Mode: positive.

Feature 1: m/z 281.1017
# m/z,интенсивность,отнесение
281.101,0.150,C14H17O6+ (precursor)
263.091,0.073,C14H15O5+ (loss of H2O)
249.075,0.045,C13H13O5+ (loss of CH4O)
245.079,0.032,
239.091,0.985,C12H15O5+ (loss of C2H2O)
235.096,0.054,C13H15O4+ (loss of CH2O2)
221.081,1.000,C12H13O4+ (loss of C2H4O2)
217.105,0.050,
217.086,0.037,
203.070,0.058,C12H11O3+ (loss of C2H6O3)
195.101,0.049,C11H15O3+ (loss of C3H2O3)
180.138,0.052,
179.070,0.652,C10H11O3+
135.080,0.101,C9H11O+
Call: Ion C14H17O6+, likely [M+H]+ of C14H16O6; structure open. Retention 10.4 min.

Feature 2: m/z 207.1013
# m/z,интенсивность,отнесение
207.101,1.000,C12H15O3+ (precursor)
189.091,0.531,C12H13O2+ (loss of H2O)
176.083,0.111,C11H12O2+•
175.039,0.755,
165.055,0.396,C9H9O3+ (loss of C3H6)
161.096,0.165,C11H13O+ (loss of CH2O2)
153.055,0.926,C8H9O3+ (loss of C4H6)
147.081,0.163,C10H11O+ (loss of C2H4O2)
147.044,0.328,C9H7O2+ (loss of C3H8O)
139.039,0.157,C7H7O3+ (loss of C5H8)
139.003,0.111,
119.049,0.215,C8H7O+ (loss of C4H8O2)
91.054,0.116,C7H7+
55.055,0.977,C4H7+
Call: Ion formula C12H15O3+; adduct and structure open. Retention 10.4 min.

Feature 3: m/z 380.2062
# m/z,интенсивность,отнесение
380.206,1.000,C20H30NO6+ (precursor)
275.127,0.818,C16H19O4+
191.107,0.097,C12H15O2+
173.096,0.057,C12H13O+
145.101,0.060,C11H13+
144.102,0.031,
85.028,0.250,C4H5O2+
60.081,0.097,C3H10N+
Call: Ion formula C20H30NO6+; adduct and structure open. Likely class: Fatty Acyls. Retention 10.5 min.

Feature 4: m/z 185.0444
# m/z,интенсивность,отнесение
157.013,0.378,C6H5O5+ (loss of C2H4)
139.003,1.000,
129.018,0.048,C5H5O4+ (loss of C3H4O)
111.008,0.224,C5H3O3+ (loss of C3H6O2)
68.997,0.049,C3HO2+
Call: Ion formula C8H9O5+; adduct and structure open. Retention 10.5 min.
Chance of each structure: 3-ethoxycarbonylpent-2-enedioic acid, CCOC(=O)C(=CC(=O)O)CC(=O)O as [M+H-H2O]+ (0.25); ethyl 2-(2,5-dioxofuran-3-yl)acetate, CCOC(=O)CC1=CC(=O)OC1=O as [M+H]+ (0.18); Ethyl aconitate, CCOC(=O)C=C(CC(=O)O)C(=O)O as [M+H-H2O]+ (0.13); ethyl (2E)-2-(4-hydroxy-5-oxofuran-2-ylidene)acetate, CCOC(=O)C=C1C=C(O)C(=O)O1 as [M+H]+ (0.04); not listed (0.40)

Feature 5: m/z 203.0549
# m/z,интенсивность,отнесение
203.052,0.262,
185.096,0.149,
185.044,0.118,C8H9O5+ (loss of H2O)
176.070,0.102,
175.112,0.193,
163.063,0.086,
157.101,0.396,
157.050,0.693,C7H9O4+ (loss of CH2O2)
157.013,0.781,C6H5O5+ (loss of C2H6O)
139.003,1.000,
133.050,0.457,C5H9O4+ (loss of C3H2O2)
129.018,0.230,C5H5O4+ (loss of C3H6O2)
111.008,0.124,C5H3O3+ (loss of C3H8O3)
105.018,0.092,C3H5O4+ (loss of C5H6O2)
Call: Ion C8H11O6+, likely [M+H]+ of C8H10O6; structure open. Retention 10.5 min.
Chance of each structure for C8H10O6 [M+H]+: Ethyl aconitate, CCOC(=O)C=C(CC(=O)O)C(=O)O (0.24); 3-ethoxycarbonylpent-2-enedioic acid, CCOC(=O)C(=CC(=O)O)CC(=O)O (0.05); CCOC(=O)CC(=O)CC(=O)C(=O)O (in silico) (0.05); 2-(3-ethoxy-3-oxopropylidene)propanedioic acid, CCOC(=O)CC=C(C(=O)O)C(=O)O (0.03); not listed (0.63)

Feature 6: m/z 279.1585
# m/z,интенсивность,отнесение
279.158,0.139,C16H23O4+ (precursor)
262.105,0.241,
261.148,0.228,C16H21O3+ (loss of H2O)
261.108,0.134,
243.138,0.191,C16H19O2+ (loss of 2 H2O)
225.128,0.050,
223.077,0.040,
215.144,0.094,
169.059,0.337,
165.091,1.000,C10H13O2+
152.032,0.156,
151.048,0.117,
123.053,0.049,
86.097,0.072,
Call: Ion C16H23O4+, likely [M+H]+ of C16H22O4; structure open. Retention 10.5 min.
Chance of each structure for C16H22O4 [M+H]+: alpha-Cehc, Cc1c(C)c2c(c(C)c1O)CCC(C)(CCC(=O)O)O2 (0.18); alpha-tocopheronolactone, Cc1c(C)c(O)c(CCC2(C)CCC(=O)O2)c(C)c1O (0.09); C=C1C=C(CCC(C)(O)CCC(=O)O)C(=O)C(C)=C1C (0.03); not listed (0.70)

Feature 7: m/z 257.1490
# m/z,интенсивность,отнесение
257.149,0.042,C12H21N2O4+ (precursor)
240.122,0.056,
239.140,0.022,
147.076,0.229,C5H11N2O3+
130.050,1.000,C5H8NO3+
129.066,0.280,C5H9N2O2+
128.107,0.142,C7H14NO+
126.092,0.021,
111.080,0.203,C7H11O+
101.071,0.070,C4H9N2O+
84.044,0.119,C4H6NO+
83.086,0.105,C6H11+
83.060,0.073,C4H7N2+
55.055,0.033,
Call: Ion C12H21N2O4+, likely [M+H]+ of C12H20N2O4; structure open. Likely class: Carboxylic acids and derivatives. Retention 10.5 min.
Chance of each structure for C12H20N2O4 [M+H]+: N(2)-[(2E)-3-methylhex-2-enoyl]-glutamine, CCCC(C)=CC(=O)NC(CCC(N)=O)C(=O)O (0.17); 5-amino-2-(hept-2-enoylamino)-5-oxopentanoic acid, CCCCC=CC(=O)NC(CCC(N)=O)C(=O)O (in silico) (0.06); not listed (0.77)

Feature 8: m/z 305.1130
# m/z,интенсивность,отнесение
287.102,0.163,C15H15N2O4+ (loss of H2O)
259.108,0.595,C14H15N2O3+ (loss of CH2O2)
245.165,0.090,
241.097,0.209,C14H13N2O2+ (loss of CH2O2 + H2O)
205.097,0.151,C11H13N2O2+ (*NC(Cc1c[nH]c2ccccc12)C(=O)O)
188.071,1.000,C11H10NO2+ (*C(Cc1c[nH]c2ccccc12)C(=O)O)
187.087,0.064,C11H11N2O+
180.102,0.378,
166.086,0.111,
159.092,0.422,C10H11N2+ tryptophan immonium
159.064,0.052,
146.060,0.108,C9H8NO+
130.065,0.294,C9H8N+ indolylmethyl (quinolinium)
101.023,0.107,C4H5O3+ (*C(=O)CCC(=O)O)
Call: 2-(3-carboxypropanoylamino)-3-indol-3-ylpropanoic acid, C15H16N2O5, [M+H]+, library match (level 2). SMILES O=C(O)CCC(=O)NC(Cc1c[nH]c2ccccc12)C(=O)O. Belongs to Organic acids and derivatives > Carboxylic acids and derivatives. Retention 10.5 min.

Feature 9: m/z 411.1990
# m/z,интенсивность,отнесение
411.195,0.366,C19H32NaO8+ (precursor)
277.178,0.022,
235.167,1.000,C13H24NaO2+
235.133,0.098,C14H19O3+
235.096,0.136,
199.022,0.145,C6H8NaO6+
177.164,0.023,
Call: Ion C19H32NaO8+, likely [M+Na]+ of C19H32O8; structure open. Retention 10.5 min.

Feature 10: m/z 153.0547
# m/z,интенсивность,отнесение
153.054,0.155,C8H9O3+ (precursor)
135.117,0.026,
111.044,0.028,
107.086,0.030,
107.049,1.000,C7H7O+ (loss of CH2O2)
Call: Ion formula C8H9O3+; adduct and structure open. Retention 10.5 min.

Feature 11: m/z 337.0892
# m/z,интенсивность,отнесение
337.090,0.549,C14H18NaO8+ (precursor)
319.157,0.040,
308.293,0.026,
231.133,0.026,
199.021,1.000,C6H8NaO6+
181.011,0.177,C6H6NaO5+
178.787,0.026,
172.061,0.026,
161.057,0.389,C8H10NaO2+
144.066,0.037,
120.081,0.066,
102.055,0.042,
99.929,0.028,
Call: Ion C14H18NaO8+, likely [M+Na]+ of C14H18O8; structure open. Likely class: Organooxygen compounds. Retention 10.5 min.

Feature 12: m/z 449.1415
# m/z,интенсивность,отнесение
449.142,1.000,C20H26NaO10+ (precursor)
273.110,0.912,C14H18NaO4+
227.128,0.074,C12H19O4+
199.021,0.092,C6H8NaO6+
181.011,0.019,
125.096,0.019,
85.028,0.052,C4H5O2+
Call: Ion C20H26NaO10+, likely [M+Na]+ of C20H26O10; structure open. Retention 10.6 min.

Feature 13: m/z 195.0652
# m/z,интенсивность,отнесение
195.065,1.000,C10H11O4+ (precursor)
177.127,0.073,
177.104,0.057,
177.055,0.175,C10H9O3+ (loss of H2O)
167.070,0.154,C9H11O3+ (loss of CO)
153.054,0.048,C8H9O3+ (loss of C2H2O)
149.060,0.330,C9H9O2+ (loss of CH2O2)
138.066,0.056,
135.117,0.142,
135.044,0.117,C8H7O2+ (loss of C2H4O2)
121.065,0.079,C8H9O+ (loss of C2H2O3)
107.049,0.144,C7H7O+ (loss of C3H4O3)
93.070,0.052,C7H9+
81.070,0.054,C6H9+
Call: Ion formula C10H11O4+; adduct and structure open. Retention 10.6 min.

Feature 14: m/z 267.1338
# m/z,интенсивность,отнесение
249.125,0.035,
239.139,0.551,C12H19N2O3+ (loss of CO)
225.123,0.112,C11H17N2O3+ (loss of C2H2O)
221.129,0.061,C12H17N2O2+ (loss of CH2O2)
197.128,0.394,C10H17N2O2+ (loss of C3H2O2)
193.134,0.025,
179.118,0.065,C10H15N2O+ (loss of C3H4O3)
162.091,0.520,C10H12NO+
161.107,0.193,C10H13N2+
134.096,1.000,C9H12N+
Call: Ion C13H19N2O4+, likely [M+H]+ of C13H18N2O4; structure open. Likely class: Carboxylic acids and derivatives. Retention 10.6 min.
Chance of each structure for C13H18N2O4 [M+H]+: CC(=O)NC(CCCCn1cccc1C=O)C(=O)O (in silico) (0.19); not listed (0.81)

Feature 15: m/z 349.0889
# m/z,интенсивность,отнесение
349.090,0.378,C15H18NaO8+ (precursor)
199.021,1.000,C6H8NaO6+
181.011,0.254,C6H6NaO5+
173.057,0.304,C9H10NaO2+
81.034,0.022,
Call: Ion C15H18NaO8+, likely [M+Na]+ of C15H18O8; structure open. Likely class: Organooxygen compounds. Retention 10.6 min.

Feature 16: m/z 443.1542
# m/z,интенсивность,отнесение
443.152,0.182,C20H27O11+ (precursor)
425.144,0.344,C20H25O10+ (loss of H2O)
407.133,0.377,C20H23O9+ (loss of 2 H2O)
267.122,0.421,C14H19O5+
267.096,0.124,
249.112,1.000,C14H17O4+
231.102,0.481,C14H15O3+
221.117,0.424,C13H17O3+
211.060,0.199,C10H11O5+
207.101,0.979,C12H15O3+
203.107,0.304,C13H15O2+
193.050,0.110,C10H9O4+
165.054,0.156,C9H9O3+
85.028,0.168,C4H5O2+
Call: Ion formula C20H27O11+; adduct and structure open. Retention 10.6 min.

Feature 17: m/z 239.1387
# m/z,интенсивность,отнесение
239.139,0.247,C12H19N2O3+ (precursor)
221.128,0.020,
197.128,0.468,C10H17N2O2+ (loss of C2H2O)
193.134,0.027,
134.096,1.000,C9H12N+
130.086,0.033,
84.081,0.029,
Call: Ion formula C12H19N2O3+; adduct and structure open. Likely class: Carboxylic acids and derivatives. Retention 10.6 min.

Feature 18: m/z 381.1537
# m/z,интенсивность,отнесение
363.143,0.180,C19H23O7+ (loss of H2O)
299.127,0.033,
281.117,0.025,
271.133,0.180,C17H19O3+
227.106,0.023,
215.106,0.022,
205.122,0.046,C13H17O2+
205.085,0.025,
199.112,0.041,C14H15O+
177.127,0.061,C12H17O+
159.117,1.000,C12H15+
141.018,0.097,C6H5O4+
119.086,0.238,C9H11+
85.028,0.028,
Call: Ion formula C19H25O8+; adduct and structure open. Retention 10.6 min.

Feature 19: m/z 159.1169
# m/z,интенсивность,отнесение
159.117,1.000,C12H15+ (precursor)
144.093,0.027,
132.081,0.043,
131.118,0.086,
131.086,0.138,C10H11+ (loss of C2H4)
128.951,0.027,
117.959,0.039,
117.070,0.742,C9H9+ (loss of C3H6)
115.054,0.026,
105.070,0.038,C8H9+ (loss of C4H6)
97.028,0.028,
91.054,0.103,C7H7+ (loss of C5H8)
69.034,0.032,
55.055,0.087,C4H7+
Call: Ion formula C12H15+; adduct and structure open. Retention 10.6 min.
Chance of each structure for C12H16O [M+H-H2O]+: 2,2,3-trimethyl-1,3-dihydroinden-1-ol, CC1c2ccccc2C(O)C1(C)C (0.03); 4,4-dimethyl-2,3-dihydro-1H-naphthalen-1-ol, CC1(C)CCC(O)c2ccccc21 (0.03); 7-methyl-6,7,8,9-tetrahydro-5H-benzo[7]annulen-5-ol, CC1CCc2ccccc2C(O)C1 (0.03); 1,2-dimethyl-3,4-dihydro-2H-naphthalen-1-ol, CC1CCc2ccccc2C1(C)O (0.03); not listed (0.88)

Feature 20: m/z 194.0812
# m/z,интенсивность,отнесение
194.081,0.038,C10H12NO3+ (precursor)
176.115,0.036,
176.071,0.047,C10H10NO2+ (loss of H2O)
166.122,0.041,
148.111,0.044,
148.075,0.032,
134.104,0.043,
119.049,1.000,C8H7O+ (loss of C2H5NO2)
112.047,0.164,
111.044,0.131,C6H7O2+ (loss of C4H5NO)
92.081,0.030,
84.053,0.071,
83.049,0.122,C5H7O+
82.065,0.029,
Call: Ion formula C10H12NO3+; adduct and structure open. Retention 10.6 min.

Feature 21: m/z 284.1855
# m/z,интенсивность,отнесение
284.186,1.000,C15H26NO4+ (precursor)
225.112,0.709,C12H17O4+ (loss of C3H9N)
204.102,0.017,
144.102,0.017,
141.091,0.142,C8H13O2+
123.080,0.227,C8H11O+
85.028,0.434,C4H5O2+
60.081,0.045,C3H10N+
Call: Fragments are those of a acylcarnitine. Mass fits CAR 8:2, C15H25NO4, as [M+H]+. Retention 10.6 min.

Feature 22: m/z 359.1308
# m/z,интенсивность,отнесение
359.130,0.317,C14H24NaO9+ (precursor)
199.021,0.126,C6H8NaO6+
183.099,1.000,C8H16NaO3+
181.011,0.042,C6H6NaO5+
Call: Ion C14H24NaO9+, likely [M+Na]+ of C14H24O9; structure open. Retention 10.6 min.

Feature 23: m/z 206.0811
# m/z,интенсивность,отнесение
206.081,1.000,C11H12NO3+ (precursor)
188.071,0.655,C11H10NO2+ (loss of H2O)
170.060,0.135,C11H8NO+ (loss of 2 H2O)
160.120,0.014,
160.076,0.572,C10H10NO+ (loss of CH2O2)
146.060,0.196,C9H8NO+ (loss of C2H4O2)
144.081,0.048,C10H10N+ (loss of CH2O3)
132.081,0.050,C9H10N+ (*Cc1c[nH]c2ccccc12)
131.073,0.016,
130.065,0.254,C9H8N+ indolylmethyl (quinolinium)
118.065,0.222,C8H8N+ (*c1c[nH]c2ccccc12)
116.053,0.027,
Call: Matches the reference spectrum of Indolelactic acid. Formula C11H11NO3, ion [M+H]+, structure O=C(O)C(O)Cc1c[nH]c2ccccc12. Belongs to Indoles and derivatives. Retention 10.6 min.

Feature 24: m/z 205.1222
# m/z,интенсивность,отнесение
205.122,0.216,C13H17O2+ (precursor)
177.091,0.097,C11H13O2+ (loss of C2H4)
163.075,1.000,C10H11O2+ (loss of C3H6)
159.117,0.602,C12H15+ (loss of CH2O2)
119.085,0.045,C9H11+ (loss of C4H6O2)
117.070,0.081,C9H9+ (loss of C4H8O2)
107.049,0.126,C7H7O+ (loss of C6H10O)
105.070,0.032,
55.055,0.023,
Call: Ion formula C13H17O2+; adduct and structure open. Likely class: Phenylpropanoic acids. Retention 10.7 min.

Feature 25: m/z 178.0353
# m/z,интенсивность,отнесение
178.036,0.138,C6H12NOS2+ (precursor)
136.076,0.022,
132.089,0.118,
122.068,0.039,
119.053,0.101,C5H11OS+ (*CCCCS(C)=O)
118.068,0.042,C5H12NS+ (loss of COS)
114.037,1.000,C5H8NS+ (*CCCCN=C=S)
98.060,0.031,
89.042,0.041,
88.022,0.171,
71.990,0.089,C2H2NS+
55.055,0.136,C4H7+
Call: Putatively sulforaphane (C6H11NOS2, [M+H]+): CS(=O)CCCCN=C=S. Compound class: Sulfoxides. Retention 10.7 min.

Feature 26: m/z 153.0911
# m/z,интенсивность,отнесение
153.091,1.000,C9H13O2+ (precursor)
135.117,0.135,
125.096,0.101,C8H13O+ (loss of CO)
111.080,0.089,C7H11O+ (loss of C2H2O)
111.044,0.121,C6H7O2+ (loss of C3H6)
109.101,0.317,C8H13+ (loss of CO2)
107.086,0.242,C8H11+ (loss of CH2O2)
97.065,0.099,C6H9O+ (loss of C3H4O)
95.086,0.085,C7H11+ (loss of C2H2O2)
93.070,0.206,C7H9+ (loss of C2H4O2)
81.070,0.298,C6H9+ (loss of C3H4O2)
79.054,0.100,C6H7+ (loss of C3H6O2)
71.049,0.111,C4H7O+ (loss of C5H6O)
67.054,0.508,C5H7+ (loss of C4H6O2)
Call: Ion formula C9H13O2+; adduct and structure open. Retention 10.7 min.

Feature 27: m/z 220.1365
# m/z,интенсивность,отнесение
220.137,0.026,C10H22NO2S+ (precursor)
203.110,1.000,C10H19O2S+ (loss of NH3)
143.107,0.275,C8H15O2+ (loss of C2H7NS)
125.096,0.755,C8H13O+ (loss of C2H9NOS)
115.057,0.044,C6H11S+
107.085,0.025,
97.101,0.308,C7H13+
83.086,0.095,C6H11+
69.034,0.021,
61.011,0.140,C2H5S+
55.054,0.052,C4H7+
Call: Ion formula C10H22NO2S+; adduct and structure open. Likely class: Lactones. Retention 10.7 min.

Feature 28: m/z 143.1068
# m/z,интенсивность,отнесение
128.062,0.148,
125.096,0.382,C8H13O+ (loss of H2O)
125.023,0.087,
120.024,0.418,
107.086,0.117,C8H11+ (loss of 2 H2O)
97.101,1.000,C7H13+ (loss of CH2O2)
97.007,0.101,
83.086,0.707,C6H11+ (loss of C2H4O2)
81.070,0.140,C6H9+ (loss of C2H6O2)
73.028,0.610,C3H5O2+ (loss of C5H10)
69.070,0.117,C5H9+ (loss of C3H6O2)
69.033,0.100,C4H5O+ (loss of C4H10O)
55.055,0.812,C4H7+ (loss of C4H8O2)
55.018,0.146,C3H3O+ (loss of C5H12O)
Call: Ion formula C8H15O2+; adduct and structure open. Possibly an in-source product of scan 27. Retention 10.7 min.

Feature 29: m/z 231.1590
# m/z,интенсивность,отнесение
185.096,0.321,
167.143,0.164,C11H19O+ (loss of CH2O2 + H2O)
149.133,1.000,C11H17+ (loss of CH6O4)
135.117,0.112,C10H15+ (loss of C2H8O4)
121.101,0.095,C9H13+
111.044,0.116,C6H7O2+
107.086,0.201,C8H11+
99.081,0.186,C6H11O+
93.070,0.265,C7H9+
81.070,0.179,C6H9+
79.054,0.115,C6H7+
71.086,0.125,C5H11+
69.070,0.106,C5H9+
67.054,0.108,C5H7+
Call: Ion C12H23O4+, likely [M+H]+ of C12H22O4; structure open. Likely class: Fatty Acyls. Retention 10.7 min.

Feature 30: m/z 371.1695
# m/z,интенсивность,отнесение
213.149,0.070,C12H21O3+
195.138,0.137,C12H19O2+
177.128,0.118,C12H17O+
167.143,0.147,C11H19O+
149.133,1.000,C11H17+
121.101,0.088,C9H13+
107.086,0.089,C8H11+
99.080,0.155,C6H11O+
95.086,0.068,C7H11+
93.070,0.131,C7H9+
81.070,0.113,C6H9+
79.054,0.064,C6H7+
71.086,0.072,C5H11+
67.054,0.078,C5H7+
Call: Ion formula C18H27O8+; adduct and structure open. Another ion of the same compound would help confirm this. Retention 10.7 min.

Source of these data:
Source: Homo sapiens
Treatment: nonsmokers
Material: urine
Method: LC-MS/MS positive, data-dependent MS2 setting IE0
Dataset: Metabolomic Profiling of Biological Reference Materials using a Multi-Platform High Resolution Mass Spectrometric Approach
